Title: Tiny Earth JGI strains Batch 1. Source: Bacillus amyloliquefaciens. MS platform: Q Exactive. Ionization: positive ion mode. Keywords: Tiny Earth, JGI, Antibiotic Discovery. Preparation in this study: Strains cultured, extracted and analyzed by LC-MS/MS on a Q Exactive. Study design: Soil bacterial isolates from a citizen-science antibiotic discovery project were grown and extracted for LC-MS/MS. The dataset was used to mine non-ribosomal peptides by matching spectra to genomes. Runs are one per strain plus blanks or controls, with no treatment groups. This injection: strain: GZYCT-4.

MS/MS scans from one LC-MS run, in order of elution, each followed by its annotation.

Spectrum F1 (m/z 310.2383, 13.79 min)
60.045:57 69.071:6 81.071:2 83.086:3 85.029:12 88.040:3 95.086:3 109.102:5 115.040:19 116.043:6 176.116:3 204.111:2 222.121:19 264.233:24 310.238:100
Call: Composition C18H32NO3+; not identified further.
Annotated peaks: 60.045 = C2H6NO+; 69.071 = C5H9+; 81.071 = C6H9+; 83.086 = C6H11+; 85.029 = C4H5O2+; 88.040 = C3H6NO2+; 95.086 = C7H11+; 109.102 = C8H13+; 115.040 = C5H7O3+; 264.233 = C17H30NO+ loss of CH2O2; 310.238 = C18H32NO3+ (precursor)

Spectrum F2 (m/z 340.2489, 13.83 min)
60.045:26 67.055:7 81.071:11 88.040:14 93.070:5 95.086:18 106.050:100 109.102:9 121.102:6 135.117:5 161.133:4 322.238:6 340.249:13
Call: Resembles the [M+H-H2O]+ spectrum of 3-hydroxylauroyl serine (CCCCCCCCCC(O)CC(=O)NC(CO)C(=O)O, m/z 286.2013); the precursor differs by +C4H6. (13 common, 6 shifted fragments) Ion formula C19H34NO4+. The link is tentative.
Annotated peaks: 60.045 = C2H6NO+; 67.055 = C5H7+; 81.071 = C6H9+; 88.040 = C3H6NO2+; 93.070 = C7H9+; 95.086 = C7H11+; 106.050 = C3H8NO3+; 109.102 = C8H13+; 121.102 = C9H13+; 135.117 = C10H15+; 161.133 = C12H17+; 322.238 = C19H32NO3+ loss of H2O; 340.249 = C19H34NO4+ (precursor)

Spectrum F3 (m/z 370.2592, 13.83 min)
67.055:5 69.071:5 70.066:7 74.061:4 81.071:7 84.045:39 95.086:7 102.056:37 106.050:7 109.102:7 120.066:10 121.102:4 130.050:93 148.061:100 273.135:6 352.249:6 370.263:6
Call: Composition C20H36NO5+; not identified further.
Annotated peaks: 67.055 = C5H7+; 69.071 = C5H9+; 70.066 = C4H8N+; 74.061 = C3H8NO+; 81.071 = C6H9+; 84.045 = C4H6NO+; 95.086 = C7H11+; 102.056 = C4H8NO2+; 106.050 = C3H8NO3+; 109.102 = C8H13+; 120.066 = C4H10NO3+; 121.102 = C9H13+; 130.050 = C5H8NO3+; 148.061 = C5H10NO4+; 352.249 = C20H34NO4+ loss of H2O; 370.263 = C20H36NO5+ (precursor)

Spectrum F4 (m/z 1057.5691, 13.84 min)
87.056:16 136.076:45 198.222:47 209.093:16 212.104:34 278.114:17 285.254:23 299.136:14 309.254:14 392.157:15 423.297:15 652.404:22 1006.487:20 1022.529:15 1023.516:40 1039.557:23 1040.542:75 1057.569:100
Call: Ion C49H77N12O14+, likely [M+H]+ of C49H76N12O14; structure open.
Ranked candidates for C49H76N12O14 [M+H]+: Iturin A-4, CC(C)CCCCCCCCCC1CC(O)=NC(CC(N)=O)C(O)=NC(Cc2ccc(O)cc2)C(O)=NC(CC(N)=O)C(O)=NC(CCC(N)=O)C(=O)N2CCCC2C(O)=NC(CC(N)=O)C(O)=NC(CO)C(O)=N1 (17%); C-15 iturin A, CCC(C)CCCCCCCCC1CC(=O)NC(CC(N)=O)C(=O)NC(Cc2ccc(O)cc2)C(=O)NC(CC(N)=O)C(=O)NC(CCC(N)=O)C(=O)N2CCCC2C(=O)NC(CC(N)=O)C(=O)NC(CO)C(=O)N1 (4%); none of these (79%)
Annotated peaks: 87.056 = C3H7N2O+; 136.076 = C8H10NO+; 198.222 = C13H28N+; 209.093 = C10H13N2O3+; 212.104 = C9H14N3O3+; 278.114 = C13H16N3O4+; 285.254 = C16H33N2O2+; 309.254 = C18H33N2O2+; 1040.542 = C49H74N11O14+ loss of NH3; 1057.569 = C49H77N12O14+ (precursor)

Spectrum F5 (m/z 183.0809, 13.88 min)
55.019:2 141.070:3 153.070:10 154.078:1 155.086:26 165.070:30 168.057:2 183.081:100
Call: Composition C13H11O+; not identified further.
Annotated peaks: 55.019 = C3H3O+; 141.070 = C11H9+ loss of C2H2O; 153.070 = C12H9+ loss of CH2O; 155.086 = C12H11+ loss of CO; 165.070 = C13H9+ loss of H2O; 183.081 = C13H11O+ (precursor)

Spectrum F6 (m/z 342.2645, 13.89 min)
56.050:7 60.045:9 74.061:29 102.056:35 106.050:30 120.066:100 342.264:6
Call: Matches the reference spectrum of FA 15:1 amide of threonine: C19H35NO4, ion [M+H]+.
Annotated peaks: 56.050 = C3H6N+; 74.061 = C3H8NO+; 102.056 = C4H8NO2+; 120.066 = C4H10NO3+; 342.264 = C19H36NO4+ (precursor)

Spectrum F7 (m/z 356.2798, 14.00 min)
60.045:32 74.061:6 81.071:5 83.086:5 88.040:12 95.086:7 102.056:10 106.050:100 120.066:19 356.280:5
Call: Composition C20H38NO4+; not identified further.
Annotated peaks: 60.045 = C2H6NO+; 74.061 = C3H8NO+; 81.071 = C6H9+; 83.086 = C6H11+; 88.040 = C3H6NO2+; 95.086 = C7H11+; 102.056 = C4H8NO2+; 106.050 = C3H8NO3+; 120.066 = C4H10NO3+; 356.280 = C20H38NO4+ (precursor)

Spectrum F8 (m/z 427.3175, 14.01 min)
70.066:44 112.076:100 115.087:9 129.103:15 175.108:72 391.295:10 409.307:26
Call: Ion C23H43N2O5+, likely [M+H]+ of C23H42N2O5; structure open.
Annotated peaks: 70.066 = C4H8N+; 112.076 = C6H10NO+; 115.087 = C5H11N2O+; 129.103 = C6H13N2O+; 175.108 = C7H15N2O3+; 409.307 = C23H41N2O4+ loss of H2O

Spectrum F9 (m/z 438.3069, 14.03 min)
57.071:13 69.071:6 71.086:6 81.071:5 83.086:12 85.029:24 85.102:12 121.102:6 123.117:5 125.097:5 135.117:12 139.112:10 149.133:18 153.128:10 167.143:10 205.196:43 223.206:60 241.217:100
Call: Ion C21H44NO8+, likely [M+NH4]+ of C21H40O8; structure open. Class: Fatty Acyls.
Annotated peaks: 57.071 = C4H9+; 69.071 = C5H9+; 71.086 = C5H11+; 81.071 = C6H9+; 83.086 = C6H11+; 85.029 = C4H5O2+; 85.102 = C6H13+; 121.102 = C9H13+; 123.117 = C9H15+; 125.097 = C8H13O+; 135.117 = C10H15+; 139.112 = C9H15O+; 149.133 = C11H17+; 153.128 = C10H17O+; 167.143 = C11H19O+; 205.196 = C15H25+; 223.206 = C15H27O+; 241.217 = C15H29O2+

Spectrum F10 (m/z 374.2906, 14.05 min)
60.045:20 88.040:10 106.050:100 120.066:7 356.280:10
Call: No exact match. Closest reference: 3-hydroxyhexadecanoyl serine, CCCCCCCCCCCCCC(O)CC(=O)NC(CO)C(=O)O ([M+H]+ 360.2744), shifted by +14.0157 (+CH2). 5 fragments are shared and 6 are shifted. Ion C20H40NO5+, neutral C20H39NO5. Reads as one more CH2 (methylated form or homolog). The formula is firmer than the structure.
Annotated peaks: 60.045 = C2H6NO+; 88.040 = C3H6NO2+; 106.050 = C3H8NO3+; 120.066 = C4H10NO3+; 356.280 = C20H38NO4+ loss of H2O

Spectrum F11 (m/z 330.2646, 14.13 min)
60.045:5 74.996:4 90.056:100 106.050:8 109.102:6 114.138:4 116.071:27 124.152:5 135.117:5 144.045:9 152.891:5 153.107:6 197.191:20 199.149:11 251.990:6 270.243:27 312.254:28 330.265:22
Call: Ion C18H36NO4+, likely [M+H]+ of C18H35NO4; structure open.
Ranked candidates for C18H35NO4 [M+H]+: CCCCCCCCCCCCC(O)CC(=O)NC(C)C(=O)O (in silico) (6%); Ser-C15:0, CCCCCCCCCCCCCCC(=O)NC(CO)C(=O)O (in silico) (4%); none of these (90%)
Annotated peaks: 60.045 = C2H6NO+; 90.056 = C3H8NO2+; 106.050 = C3H8NO3+; 109.102 = C8H13+; 116.071 = C5H10NO2+; 135.117 = C10H15+; 197.191 = C13H25O+; 199.149 = C15H19+; 270.243 = C16H32NO2+ loss of C2H4O2; 312.254 = C18H34NO3+ loss of H2O; 330.265 = C18H36NO4+ (precursor)

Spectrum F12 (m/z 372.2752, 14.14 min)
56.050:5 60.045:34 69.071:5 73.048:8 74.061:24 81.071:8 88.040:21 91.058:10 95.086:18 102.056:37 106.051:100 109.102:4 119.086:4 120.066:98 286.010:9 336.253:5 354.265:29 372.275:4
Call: Ion C20H38NO5+, likely [M+H]+ of C20H37NO5; structure open. Class: Carboxylic acids and derivatives.
Annotated peaks: 56.050 = C3H6N+; 60.045 = C2H6NO+; 69.071 = C5H9+; 74.061 = C3H8NO+; 81.071 = C6H9+; 88.040 = C3H6NO2+; 95.086 = C7H11+; 102.056 = C4H8NO2+; 106.051 = C3H8NO3+; 109.102 = C8H13+; 119.086 = C9H11+; 120.066 = C4H10NO3+; 354.265 = C20H36NO4+ loss of H2O; 372.275 = C20H38NO5+ (precursor)

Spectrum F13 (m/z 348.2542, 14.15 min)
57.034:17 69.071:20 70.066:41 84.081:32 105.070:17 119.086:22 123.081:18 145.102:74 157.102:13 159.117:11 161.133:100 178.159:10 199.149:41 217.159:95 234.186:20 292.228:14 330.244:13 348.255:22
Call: Composition C21H34NO3+; not identified further.
Annotated peaks: 57.034 = C3H5O+; 69.071 = C5H9+; 70.066 = C4H8N+; 84.081 = C5H10N+; 105.070 = C8H9+; 119.086 = C9H11+; 123.081 = C8H11O+; 145.102 = C11H13+; 157.102 = C12H13+; 159.117 = C12H15+; 161.133 = C12H17+; 178.159 = C12H20N+; 199.149 = C15H19+; 217.159 = C15H21O+; 234.186 = C15H24NO+; 292.228 = C18H30NO2+ loss of C3H4O; 330.244 = C21H32NO2+ loss of H2O; 348.255 = C21H34NO3+ (precursor)

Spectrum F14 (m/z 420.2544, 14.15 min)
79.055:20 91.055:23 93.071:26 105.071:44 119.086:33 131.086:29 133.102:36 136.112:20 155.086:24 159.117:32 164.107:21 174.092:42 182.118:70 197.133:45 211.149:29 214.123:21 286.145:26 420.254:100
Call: Composition C27H34NO3+; not identified further.
Annotated peaks: 79.055 = C6H7+; 91.055 = C7H7+; 93.071 = C7H9+; 105.071 = C8H9+; 119.086 = C9H11+; 131.086 = C10H11+; 133.102 = C10H13+; 136.112 = C9H14N+; 155.086 = C12H11+; 159.117 = C12H15+; 164.107 = C10H14NO+; 174.092 = C11H12NO+; 182.118 = C10H16NO2+; 197.133 = C15H17+; 211.149 = C16H19+; 214.123 = C14H16NO+; 286.145 = C17H20NO3+; 420.254 = C27H34NO3+ (precursor)

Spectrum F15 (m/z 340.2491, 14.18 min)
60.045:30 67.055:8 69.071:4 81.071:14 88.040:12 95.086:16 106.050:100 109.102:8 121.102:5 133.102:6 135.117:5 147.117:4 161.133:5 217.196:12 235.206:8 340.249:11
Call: Level 3: related to FA 16:2 amide of alanine, with +O (+15.9949 Da). 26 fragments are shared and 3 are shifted. Ion C19H34NO4+, neutral C19H33NO4. Reads as an extra oxygen (hydroxylated or oxidized form). The link is tentative.
Annotated peaks: 67.055 = C5H7+; 69.071 = C5H9+; 81.071 = C6H9+; 95.086 = C7H11+; 106.050 = C3H8NO3+; 109.102 = C8H13+; 121.102 = C9H13+; 133.102 = C10H13+; 135.117 = C10H15+; 147.117 = C11H15+; 161.133 = C12H17+; 217.196 = C16H25+; 235.206 = C16H27O+; 340.249 = C19H34NO4+ (precursor)

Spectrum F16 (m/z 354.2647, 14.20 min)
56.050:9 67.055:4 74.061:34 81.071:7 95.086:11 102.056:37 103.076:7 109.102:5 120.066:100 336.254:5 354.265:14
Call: Composition C20H36NO4+; not identified further. Co-elutes with F12, which gives this ion as a fragment: possibly formed in the source.
Annotated peaks: 56.050 = C3H6N+; 67.055 = C5H7+; 74.061 = C3H8NO+; 81.071 = C6H9+; 95.086 = C7H11+; 102.056 = C4H8NO2+; 103.076 = C5H11O2+; 109.102 = C8H13+; 120.066 = C4H10NO3+; 354.265 = C20H36NO4+ (precursor)

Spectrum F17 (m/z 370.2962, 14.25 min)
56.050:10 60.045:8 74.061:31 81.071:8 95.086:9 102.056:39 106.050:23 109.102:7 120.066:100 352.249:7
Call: C21H39NO4, seen as [M+H]+: FA 17:1 amide of threonine.
Annotated peaks: 56.050 = C3H6N+; 74.061 = C3H8NO+; 81.071 = C6H9+; 95.086 = C7H11+; 102.056 = C4H8NO2+; 109.102 = C8H13+; 120.066 = C4H10NO3+

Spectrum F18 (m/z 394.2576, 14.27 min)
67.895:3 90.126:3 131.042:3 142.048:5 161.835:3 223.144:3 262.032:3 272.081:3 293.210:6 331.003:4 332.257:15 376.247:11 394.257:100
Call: Composition C20H37NNaO5+; not identified further.
Annotated peaks: 142.048 = C4H9NNaO3+; 293.210 = C16H30NaO3+; 332.257 = C19H35NNaO2+ loss of CH2O3; 376.247 = C20H35NNaO4+ loss of H2O; 394.257 = C20H37NNaO5+ (precursor)

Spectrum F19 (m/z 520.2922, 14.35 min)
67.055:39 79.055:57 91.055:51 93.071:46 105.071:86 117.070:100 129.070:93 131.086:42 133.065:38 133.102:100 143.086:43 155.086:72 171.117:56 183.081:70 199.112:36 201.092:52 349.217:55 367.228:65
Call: Ion C28H42NO8+, likely [M+NH4]+ of C28H38O8; structure open.
Ranked candidates for C28H38O8 [M+NH4]+: 7-O-succinyl macrolactin A, CC1CCCC=CC=CC(O)CC(O)CC=CC=CC(OC(=O)CCC(=O)O)CC=CC=CC(=O)O1 (41%); none of these (59%)
Annotated peaks: 67.055 = C5H7+; 79.055 = C6H7+; 91.055 = C7H7+; 93.071 = C7H9+; 105.071 = C8H9+; 117.070 = C9H9+; 129.070 = C10H9+; 131.086 = C10H11+; 133.065 = C9H9O+; 133.102 = C10H13+; 143.086 = C11H11+; 155.086 = C12H11+; 171.117 = C13H15+; 183.081 = C13H11O+; 199.112 = C14H15O+; 201.092 = C13H13O2+; 367.228 = C24H31O3+

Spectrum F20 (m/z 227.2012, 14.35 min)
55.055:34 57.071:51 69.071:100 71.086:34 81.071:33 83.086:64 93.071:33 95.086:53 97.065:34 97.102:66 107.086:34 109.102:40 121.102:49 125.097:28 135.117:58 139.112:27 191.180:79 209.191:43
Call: Composition C14H27O2+; not identified further.
Annotated peaks: 55.055 = C4H7+; 57.071 = C4H9+; 69.071 = C5H9+; 71.086 = C5H11+; 81.071 = C6H9+; 83.086 = C6H11+; 93.071 = C7H9+; 95.086 = C7H11+; 97.065 = C6H9O+; 97.102 = C7H13+; 107.086 = C8H11+; 109.102 = C8H13+; 121.102 = C9H13+; 125.097 = C8H13O+; 139.112 = C9H15O+ loss of C5H12O; 191.180 = C14H23+ loss of 2 H2O; 209.191 = C14H25O+ loss of H2O

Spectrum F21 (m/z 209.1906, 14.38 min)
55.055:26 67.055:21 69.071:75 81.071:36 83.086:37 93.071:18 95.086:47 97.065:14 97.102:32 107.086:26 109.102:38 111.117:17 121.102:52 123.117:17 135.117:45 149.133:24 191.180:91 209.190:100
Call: Composition C14H25O+; not identified further. Class: Fatty Acyls. Co-elutes with F20, which gives this ion as a fragment: possibly formed in the source.
Annotated peaks: 55.055 = C4H7+; 67.055 = C5H7+; 69.071 = C5H9+; 81.071 = C6H9+; 83.086 = C6H11+; 93.071 = C7H9+; 95.086 = C7H11+; 97.065 = C6H9O+; 97.102 = C7H13+; 107.086 = C8H11+; 109.102 = C8H13+; 111.117 = C8H15+ loss of C6H10O; 121.102 = C9H13+ loss of C5H12O; 123.117 = C9H15+ loss of C5H10O; 135.117 = C10H15+ loss of C4H10O; 149.133 = C11H17+ loss of C3H8O; 191.180 = C14H23+ loss of H2O; 209.190 = C14H25O+ (precursor)

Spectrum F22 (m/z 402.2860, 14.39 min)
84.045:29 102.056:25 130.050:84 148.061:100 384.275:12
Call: Ion C21H40NO6+, likely [M+H]+ of C21H39NO6; structure open.
Ranked candidates for C21H39NO6 [M+H]+: 3-hydroxyhexadecanoyl glutamic acid, CCCCCCCCCCCCCC(O)CC(=O)NC(CCC(=O)O)C(=O)O (in silico) (11%); 2-(16-hydroxyhexadecanoylamino)pentanedioic acid, O=C(O)CCC(NC(=O)CCCCCCCCCCCCCCCO)C(=O)O (9%); none of these (80%)
Annotated peaks: 84.045 = C4H6NO+; 102.056 = C4H8NO2+; 130.050 = C5H8NO3+; 148.061 = C5H10NO4+; 384.275 = C21H38NO5+ loss of H2O

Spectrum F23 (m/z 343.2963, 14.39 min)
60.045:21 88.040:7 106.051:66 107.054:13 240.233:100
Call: Composition C19H39N2O3+; not identified further.
Annotated peaks: 60.045 = C2H6NO+; 88.040 = C3H6NO2+; 106.051 = C3H8NO3+; 240.233 = C15H30NO+

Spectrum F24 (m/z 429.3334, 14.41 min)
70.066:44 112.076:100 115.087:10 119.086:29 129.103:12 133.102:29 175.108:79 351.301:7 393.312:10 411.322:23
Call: Ion C23H45N2O5+, likely [M+H]+ of C23H44N2O5; structure open.
Ranked candidates for C23H44N2O5 [M+H]+: CCCCCCCCCCCCCC(O)CC(=O)NC(CCCNC(C)=O)C(=O)O (in silico) (10%); CCCCCCCCCCCCCC(O)CC(=O)NCCCC(NC(C)=O)C(=O)O (in silico) (5%); none of these (85%)
Annotated peaks: 70.066 = C4H8N+; 112.076 = C6H10NO+; 115.087 = C5H11N2O+; 119.086 = C9H11+; 129.103 = C6H13N2O+; 133.102 = C10H13+; 175.108 = C7H15N2O3+; 351.301 = C21H39N2O2+ loss of C2H6O3; 393.312 = C23H41N2O3+ loss of 2 H2O; 411.322 = C23H43N2O4+ loss of H2O

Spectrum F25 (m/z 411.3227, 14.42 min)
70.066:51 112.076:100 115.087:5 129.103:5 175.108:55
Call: Composition C23H43N2O4+; not identified further. This ion alone may not settle the call.
Annotated peaks: 70.066 = C4H8N+; 112.076 = C6H10NO+; 115.087 = C5H11N2O+; 129.103 = C6H13N2O+; 175.108 = C7H15N2O3+

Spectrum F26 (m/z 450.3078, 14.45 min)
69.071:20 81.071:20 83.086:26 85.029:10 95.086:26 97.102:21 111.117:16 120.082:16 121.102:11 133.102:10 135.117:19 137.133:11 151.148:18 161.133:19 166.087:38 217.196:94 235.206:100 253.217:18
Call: Composition C22H44NO8+; not identified further.
Annotated peaks: 69.071 = C5H9+; 81.071 = C6H9+; 83.086 = C6H11+; 85.029 = C4H5O2+; 95.086 = C7H11+; 97.102 = C7H13+; 111.117 = C8H15+; 121.102 = C9H13+; 133.102 = C10H13+; 135.117 = C10H15+; 137.133 = C10H17+; 151.148 = C11H19+; 161.133 = C12H17+; 166.087 = C9H12NO2+; 217.196 = C16H25+; 235.206 = C16H27O+; 253.217 = C16H29O2+

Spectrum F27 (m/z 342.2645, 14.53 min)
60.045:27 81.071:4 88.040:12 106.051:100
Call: Composition C19H36NO4+; not identified further. Class: Carboxylic acids and derivatives.
Annotated peaks: 60.045 = C2H6NO+; 81.071 = C6H9+; 88.040 = C3H6NO2+; 106.051 = C3H8NO3+

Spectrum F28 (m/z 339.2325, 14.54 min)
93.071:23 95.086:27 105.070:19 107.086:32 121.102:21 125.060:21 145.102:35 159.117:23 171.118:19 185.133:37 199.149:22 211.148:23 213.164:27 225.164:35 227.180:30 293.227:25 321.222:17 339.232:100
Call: Composition C23H31O2+; not identified further.
Annotated peaks: 93.071 = C7H9+; 95.086 = C7H11+; 105.070 = C8H9+; 107.086 = C8H11+; 121.102 = C9H13+; 125.060 = C7H9O2+; 145.102 = C11H13+; 159.117 = C12H15+; 171.118 = C13H15+; 185.133 = C14H17+; 199.149 = C15H19+; 211.148 = C16H19+; 213.164 = C16H21+; 225.164 = C17H21+; 227.180 = C17H23+; 293.227 = C22H29+ loss of CH2O2; 321.222 = C23H29O+ loss of H2O; 339.232 = C23H31O2+ (precursor)

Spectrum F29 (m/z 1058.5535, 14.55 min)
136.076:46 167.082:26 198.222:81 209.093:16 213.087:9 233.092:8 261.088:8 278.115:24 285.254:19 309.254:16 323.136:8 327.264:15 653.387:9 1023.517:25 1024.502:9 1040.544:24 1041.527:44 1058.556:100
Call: Ion C49H76N11O15+, likely [M+H]+ of C49H75N11O15; structure open.
Ranked candidates for C49H75N11O15 [M+H]+: CCC(C)CCCCCCCCC1CC(=O)NC(CC(=O)O)C(=O)NC(Cc2ccc(O)cc2)C(=O)NC(CC(N)=O)C(=O)NC(CCC(N)=O)C(=O)N2CCCC2C(=O)NC(CC(N)=O)C(=O)NC(CO)C(=O)N1 (14%); CC(C)CCCCCCCCCC1CC(=O)NC(CC(=O)O)C(=O)NC(Cc2ccc(O)cc2)C(=O)NC(CC(N)=O)C(=O)NC(CCC(N)=O)C(=O)N2CCCC2C(=O)NC(CC(N)=O)C(=O)NC(CO)C(=O)N1 (in silico) (5%); none of these (81%)
Annotated peaks: 136.076 = C8H10NO+; 167.082 = C8H11N2O2+; 198.222 = C13H28N+; 209.093 = C10H13N2O3+; 213.087 = C9H13N2O4+; 261.088 = C13H13N2O4+; 278.115 = C13H16N3O4+; 309.254 = C18H33N2O2+; 323.136 = C14H19N4O5+; 1023.517 = C49H71N10O14+ loss of H2O + NH3; 1040.544 = C49H74N11O14+ loss of H2O; 1041.527 = C49H73N10O15+ loss of NH3; 1058.556 = C49H76N11O15+ (precursor)
